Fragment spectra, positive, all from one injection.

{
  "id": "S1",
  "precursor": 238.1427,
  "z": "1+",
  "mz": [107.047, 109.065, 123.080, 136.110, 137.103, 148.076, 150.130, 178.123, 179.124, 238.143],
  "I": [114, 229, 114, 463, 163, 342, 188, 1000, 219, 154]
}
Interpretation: Composition C13H20NO3+; not identified further. Retention time: 3.8 min.
Assigned peaks: 109.065 C7H9O+ (C6H11NO2 lost); 123.080 C8H11O+ (C5H9NO2 lost); 148.076 C9H10NO+ (C4H10O2 lost); 178.123 C11H16NO+ (C2H4O2 lost); 238.143 C13H20NO3+ (precursor)

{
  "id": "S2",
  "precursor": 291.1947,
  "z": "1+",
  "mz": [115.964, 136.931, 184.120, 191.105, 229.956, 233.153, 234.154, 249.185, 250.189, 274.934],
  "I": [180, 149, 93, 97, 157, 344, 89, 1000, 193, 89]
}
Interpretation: Composition C18H27O3+; not identified further. Retention time: 5.7 min.
Ranked candidates for C18H26O3 [M+H]+: 11% Inocoterone acetate, CCC1=C2CCC3(C)C(OC(C)=O)CCC3C2CCC1=O; 4% COc1cc(C)c(OC(C)=O)c2c1C(C)CCC2C(C)C; 4% Octinoxate, CCCCC(CC)COC(=O)C=Cc1ccc(OC)cc1; 81% not listed
Assigned peaks: 233.153 C15H21O2+ (C3H6O lost); 249.185 C16H25O2+ (C2H2O lost)

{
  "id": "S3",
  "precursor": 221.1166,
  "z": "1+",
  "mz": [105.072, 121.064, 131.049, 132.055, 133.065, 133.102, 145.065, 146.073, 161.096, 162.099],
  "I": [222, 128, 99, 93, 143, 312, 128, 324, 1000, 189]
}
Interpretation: Composition C13H17O3+; not identified further. Retention time: 6.5 min.
Assigned peaks: 131.049 C9H7O+ (C4H10O2 lost); 133.065 C9H9O+ (C4H8O2 lost); 133.102 C10H13+ (C3H4O3 lost); 145.065 C10H9O+ (C3H8O2 lost); 146.073 C10H10O+•; 161.096 C11H13O+ (C2H4O2 lost)

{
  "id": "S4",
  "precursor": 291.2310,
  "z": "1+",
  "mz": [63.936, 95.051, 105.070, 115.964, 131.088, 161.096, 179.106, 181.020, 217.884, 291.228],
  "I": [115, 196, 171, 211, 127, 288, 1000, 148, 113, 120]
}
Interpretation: Composition C19H31O2+; not identified further. Retention time: 8.0 min.
Ranked candidates for C19H30O2 [M+H]+: 11% androst-5-en-3beta,17beta-diol, CC12CCC(O)CC1=CCC1C2CCC2(C)C(O)CCC12; 4% octyl 4-tert-butylbenzoate, CCCCCCCCOC(=O)c1ccc(C(C)(C)C)cc1; 4% 6-methylheptyl 4-tert-butylbenzoate, CC(C)CCCCCOC(=O)c1ccc(C(C)(C)C)cc1; 81% not listed
Assigned peaks: 105.070 C8H9+ (C11H22O2 lost); 161.096 C11H13O+ (C8H18O lost); 179.106 C11H15O2+ (C8H16 lost)

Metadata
Source: Homo sapiens
MS platform: maXis
Method: organic extract, maXis
Material: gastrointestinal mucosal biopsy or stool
Project: Human dataset
